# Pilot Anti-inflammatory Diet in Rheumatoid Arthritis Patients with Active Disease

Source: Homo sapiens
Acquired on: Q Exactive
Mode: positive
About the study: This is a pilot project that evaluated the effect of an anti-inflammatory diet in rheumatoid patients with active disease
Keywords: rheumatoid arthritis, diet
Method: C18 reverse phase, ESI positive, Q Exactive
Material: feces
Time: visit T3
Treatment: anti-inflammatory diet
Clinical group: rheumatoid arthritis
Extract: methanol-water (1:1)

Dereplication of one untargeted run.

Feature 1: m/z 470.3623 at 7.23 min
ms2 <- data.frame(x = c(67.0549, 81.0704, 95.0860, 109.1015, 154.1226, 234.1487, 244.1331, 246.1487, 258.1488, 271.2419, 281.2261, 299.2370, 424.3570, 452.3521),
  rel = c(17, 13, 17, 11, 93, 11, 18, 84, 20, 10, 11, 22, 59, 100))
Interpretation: Ion formula C30H48NO3+; adduct and structure open. Confidence 0.97.
Annotated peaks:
  452.3521 = C30H46NO2+ (loss of H2O)
  424.3570 = C29H46NO+ (loss of CH2O2)
  299.2370 = C21H31O+
  281.2261 = C21H29+
  271.2419 = C20H31+
  258.1488 = C16H20NO2+
  246.1487 = C15H20NO2+
  244.1331 = C15H18NO2+
  234.1487 = C14H20NO2+
  154.1226 = C9H16NO+
  109.1015 = C8H13+
  95.0860 = C7H11+
  81.0704 = C6H9+
  67.0549 = C5H7+

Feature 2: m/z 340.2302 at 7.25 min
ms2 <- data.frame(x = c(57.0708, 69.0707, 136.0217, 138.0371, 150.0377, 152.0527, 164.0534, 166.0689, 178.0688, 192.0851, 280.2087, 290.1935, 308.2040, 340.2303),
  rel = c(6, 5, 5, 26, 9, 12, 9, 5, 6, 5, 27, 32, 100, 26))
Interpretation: C19H34NO2S+; most likely C19H33NO2S as [M+H]+. No structure assigned. Confidence 0.96.
Annotated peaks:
  340.2303 = precursor
  308.2040 = C18H30NOS+ (loss of CH4O)
  290.1935 = C18H28NS+ (loss of CH6O2)
  280.2087 = C17H30NS+ (loss of C2H4O2)
  178.0688 = C10H12NS+
  166.0689 = C9H12NS+
  164.0534 = C9H10NS+
  152.0527 = C8H10NS+
  150.0377 = C8H8NS+
  138.0371 = C7H8NS+
  136.0217 = C7H6NS+
  69.0707 = C5H9+
  57.0708 = C4H9+

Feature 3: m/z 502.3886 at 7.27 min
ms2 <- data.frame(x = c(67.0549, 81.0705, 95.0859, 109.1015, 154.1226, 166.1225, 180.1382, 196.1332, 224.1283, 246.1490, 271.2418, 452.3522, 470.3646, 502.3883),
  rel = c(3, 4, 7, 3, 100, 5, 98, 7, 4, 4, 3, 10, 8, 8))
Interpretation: Best ion formula, uncertain: C31H52NO4+. Confidence 0.87.
Annotated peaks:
  502.3883 = precursor
  470.3646 = C30H48NO3+ (loss of CH4O)
  452.3522 = C30H46NO2+ (loss of CH6O2)
  246.1490 = C15H20NO2+
  196.1332 = C11H18NO2+
  180.1382 = C11H18NO+
  166.1225 = C10H16NO+
  154.1226 = C9H16NO+
  95.0859 = C7H11+
  81.0705 = C6H9+

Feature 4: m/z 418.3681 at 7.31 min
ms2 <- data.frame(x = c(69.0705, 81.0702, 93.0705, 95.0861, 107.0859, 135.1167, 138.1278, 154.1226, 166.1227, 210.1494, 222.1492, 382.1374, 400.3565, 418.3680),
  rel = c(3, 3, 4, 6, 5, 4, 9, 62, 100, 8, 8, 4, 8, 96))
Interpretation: Ion formula C27H48NO2+; adduct and structure open. Confidence 0.99.
Annotated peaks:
  418.3680 = precursor
  400.3565 = C27H46NO+ (loss of H2O)
  222.1492 = C13H20NO2+
  210.1494 = C12H20NO2+
  166.1227 = C10H16NO+
  154.1226 = C9H16NO+
  138.1278 = C9H16N+
  135.1167 = C10H15+
  107.0859 = C8H11+
  95.0861 = C7H11+

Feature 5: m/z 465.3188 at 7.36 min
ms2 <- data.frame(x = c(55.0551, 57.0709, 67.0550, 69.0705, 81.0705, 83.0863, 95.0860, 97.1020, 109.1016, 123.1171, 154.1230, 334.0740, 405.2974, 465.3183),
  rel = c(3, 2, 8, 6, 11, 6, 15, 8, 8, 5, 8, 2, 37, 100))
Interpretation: C25H46NaO6+; most likely C25H46O6 as [M+Na]+. No structure assigned. Confidence 0.98.
Annotated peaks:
  465.3183 = precursor
  405.2974 = C23H42NaO4+ (loss of C2H4O2)
  123.1171 = C9H15+
  109.1016 = C8H13+
  97.1020 = C7H13+
  95.0860 = C7H11+
  83.0863 = C6H11+
  81.0705 = C6H9+
  69.0705 = C5H9+
  67.0550 = C5H7+
  57.0709 = C4H9+
  55.0551 = C4H7+
Structure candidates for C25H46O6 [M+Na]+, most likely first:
  CCCCCCCCCCCCCCCCC(OC(C)=O)C(COC(C)=O)OC(C)=O (in silico) (9%)
  other (91%)

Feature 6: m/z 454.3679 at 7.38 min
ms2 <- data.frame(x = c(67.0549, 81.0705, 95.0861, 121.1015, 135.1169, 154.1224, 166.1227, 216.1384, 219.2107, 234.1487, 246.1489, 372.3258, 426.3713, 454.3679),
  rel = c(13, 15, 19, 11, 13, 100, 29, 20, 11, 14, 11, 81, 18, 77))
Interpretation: Ion formula C30H48NO2+; adduct and structure open. Confidence 0.99.
Annotated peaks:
  454.3679 = precursor
  372.3258 = C25H42NO+ (loss of C5H6O)
  246.1489 = C15H20NO2+
  234.1487 = C14H20NO2+
  219.2107 = C16H27+
  216.1384 = C14H18NO+
  166.1227 = C10H16NO+
  154.1224 = C9H16NO+
  135.1169 = C10H15+
  121.1015 = C9H13+
  95.0861 = C7H11+
  81.0705 = C6H9+
  67.0549 = C5H7+

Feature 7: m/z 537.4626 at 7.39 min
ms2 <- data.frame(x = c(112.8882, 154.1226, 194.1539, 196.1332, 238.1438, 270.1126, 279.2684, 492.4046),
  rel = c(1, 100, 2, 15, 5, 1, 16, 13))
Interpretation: Ion C32H61N2O4+; neutral C32H60N2O4, RDBE 4; structure open.
Annotated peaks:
  492.4046 = C30H54NO4+ (loss of C2H7N)
  279.2684 = C19H35O+
  238.1438 = C13H20NO3+
  196.1332 = C11H18NO2+
  154.1226 = C9H16NO+

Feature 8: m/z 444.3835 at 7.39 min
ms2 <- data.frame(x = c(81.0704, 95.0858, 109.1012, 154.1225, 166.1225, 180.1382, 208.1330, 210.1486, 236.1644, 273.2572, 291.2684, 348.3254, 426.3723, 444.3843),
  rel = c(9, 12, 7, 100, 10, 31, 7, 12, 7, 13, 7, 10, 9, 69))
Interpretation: Ion formula C29H50NO2+; adduct and structure open. Confidence 0.95.
Annotated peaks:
  444.3843 = precursor
  426.3723 = C29H48NO+ (loss of H2O)
  348.3254 = C23H42NO+ (loss of C6H8O)
  291.2684 = C20H35O+
  273.2572 = C20H33+
  236.1644 = C14H22NO2+
  210.1486 = C12H20NO2+
  208.1330 = C12H18NO2+
  180.1382 = C11H18NO+
  166.1225 = C10H16NO+
  154.1225 = C9H16NO+
  109.1012 = C8H13+
  95.0858 = C7H11+
  81.0704 = C6H9+

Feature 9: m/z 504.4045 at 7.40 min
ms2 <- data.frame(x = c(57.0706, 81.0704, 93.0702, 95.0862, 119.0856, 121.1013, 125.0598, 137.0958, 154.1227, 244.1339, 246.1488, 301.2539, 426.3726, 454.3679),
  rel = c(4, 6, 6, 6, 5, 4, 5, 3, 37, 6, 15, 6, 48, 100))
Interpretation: Best ion formula, uncertain: C31H54NO4+. Confidence 0.80.
Annotated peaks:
  454.3679 = C30H48NO2+ (loss of CH6O2)
  426.3726 = C29H48NO+ (loss of C2H6O3)
  301.2539 = C21H33O+
  246.1488 = C15H20NO2+
  244.1339 = C15H18NO2+
  154.1227 = C9H16NO+
  125.0598 = C7H9O2+
  119.0856 = C9H11+
  95.0862 = C7H11+
  93.0702 = C7H9+
  81.0704 = C6H9+

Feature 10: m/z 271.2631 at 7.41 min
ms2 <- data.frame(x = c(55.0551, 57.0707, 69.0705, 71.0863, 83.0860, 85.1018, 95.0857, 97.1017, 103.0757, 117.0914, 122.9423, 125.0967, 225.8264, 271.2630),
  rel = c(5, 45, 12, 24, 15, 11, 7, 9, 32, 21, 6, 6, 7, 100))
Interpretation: C17H35O2+; most likely C17H34O2 as [M+H]+. No structure assigned. Likely class: Fatty Acyls. Confidence 0.98.
Annotated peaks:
  271.2630 = precursor
  125.0967 = C8H13O+
  117.0914 = C6H13O2+
  103.0757 = C5H11O2+
  97.1017 = C7H13+
  95.0857 = C7H11+
  85.1018 = C6H13+
  83.0860 = C6H11+
  71.0863 = C5H11+
  69.0705 = C5H9+
  57.0707 = C4H9+
  55.0551 = C4H7+

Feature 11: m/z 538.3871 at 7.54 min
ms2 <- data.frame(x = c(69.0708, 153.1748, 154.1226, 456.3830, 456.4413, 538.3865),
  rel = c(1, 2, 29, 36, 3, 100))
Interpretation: Ion formula C32H53NNaO4+; adduct and structure open. Another ion of the same compound would help confirm this. Confidence 0.98.
Annotated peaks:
  538.3865 = precursor
  154.1226 = C9H16NO+

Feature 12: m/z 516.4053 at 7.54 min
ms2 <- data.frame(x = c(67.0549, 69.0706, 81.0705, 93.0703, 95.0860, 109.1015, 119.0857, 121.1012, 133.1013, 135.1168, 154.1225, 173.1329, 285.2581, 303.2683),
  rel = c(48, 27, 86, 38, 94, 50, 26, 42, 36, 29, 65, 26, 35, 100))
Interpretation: Ion formula C32H54NO4+; adduct and structure open. Confidence 1.00.
Annotated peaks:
  303.2683 = C21H35O+
  285.2581 = C21H33+
  173.1329 = C13H17+
  154.1225 = C9H16NO+
  135.1168 = C10H15+
  133.1013 = C10H13+
  121.1012 = C9H13+
  119.0857 = C9H11+
  109.1015 = C8H13+
  95.0860 = C7H11+
  93.0703 = C7H9+
  81.0705 = C6H9+
  69.0706 = C5H9+
  67.0549 = C5H7+

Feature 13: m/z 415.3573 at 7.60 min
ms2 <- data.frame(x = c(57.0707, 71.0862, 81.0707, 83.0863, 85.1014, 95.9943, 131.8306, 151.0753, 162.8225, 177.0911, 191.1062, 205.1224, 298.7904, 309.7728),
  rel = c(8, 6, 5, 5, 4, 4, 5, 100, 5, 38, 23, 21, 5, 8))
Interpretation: Ion formula C28H47O2+; adduct and structure open. Confidence 0.99.
Annotated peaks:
  205.1224 = C13H17O2+
  191.1062 = C12H15O2+
  177.0911 = C11H13O2+
  151.0753 = C9H11O2+
  85.1014 = C6H13+
  83.0863 = C6H11+
  81.0707 = C6H9+
  71.0862 = C5H11+
  57.0707 = C4H9+
Structure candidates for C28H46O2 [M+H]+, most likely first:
  CC(C)=CCCC(C)CCCC(C)CCCC1(C)CCc2cc(O)c(C)c(C)c2O1 (15%)
  CC(C)=CCCC(C)CCCC(C)CCCC1(C)CCc2c(C)c(O)cc(C)c2O1 (7%)
  other (78%)

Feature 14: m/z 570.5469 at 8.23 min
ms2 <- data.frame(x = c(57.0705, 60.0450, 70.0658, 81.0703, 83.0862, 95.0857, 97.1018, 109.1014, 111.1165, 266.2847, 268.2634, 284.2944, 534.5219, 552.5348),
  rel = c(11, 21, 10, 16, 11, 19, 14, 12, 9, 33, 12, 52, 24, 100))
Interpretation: C35H72NO4+; most likely C35H71NO4 as [M+H]+. No structure assigned. Confidence 0.96.
Annotated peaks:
  552.5348 = C35H70NO3+ (loss of H2O)
  284.2944 = C18H38NO+
  268.2634 = C17H34NO+
  266.2847 = C18H36N+
  111.1165 = C8H15+
  109.1014 = C8H13+
  97.1018 = C7H13+
  95.0857 = C7H11+
  83.0862 = C6H11+
  81.0703 = C6H9+
  70.0658 = C4H8N+
  60.0450 = C2H6NO+
  57.0705 = C4H9+

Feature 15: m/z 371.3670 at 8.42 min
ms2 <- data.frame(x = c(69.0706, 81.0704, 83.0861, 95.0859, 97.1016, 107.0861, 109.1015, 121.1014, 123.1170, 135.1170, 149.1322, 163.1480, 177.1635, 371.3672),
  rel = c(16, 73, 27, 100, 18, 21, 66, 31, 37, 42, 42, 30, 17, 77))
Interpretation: Ion formula C27H47+; adduct and structure open. Confidence 1.00.
Annotated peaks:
  371.3672 = precursor
  177.1635 = C13H21+
  163.1480 = C12H19+
  149.1322 = C11H17+
  135.1170 = C10H15+
  123.1170 = C9H15+
  121.1014 = C9H13+
  109.1015 = C8H13+
  107.0861 = C8H11+
  97.1016 = C7H13+
  95.0859 = C7H11+
  83.0861 = C6H11+
  81.0704 = C6H9+
  69.0706 = C5H9+
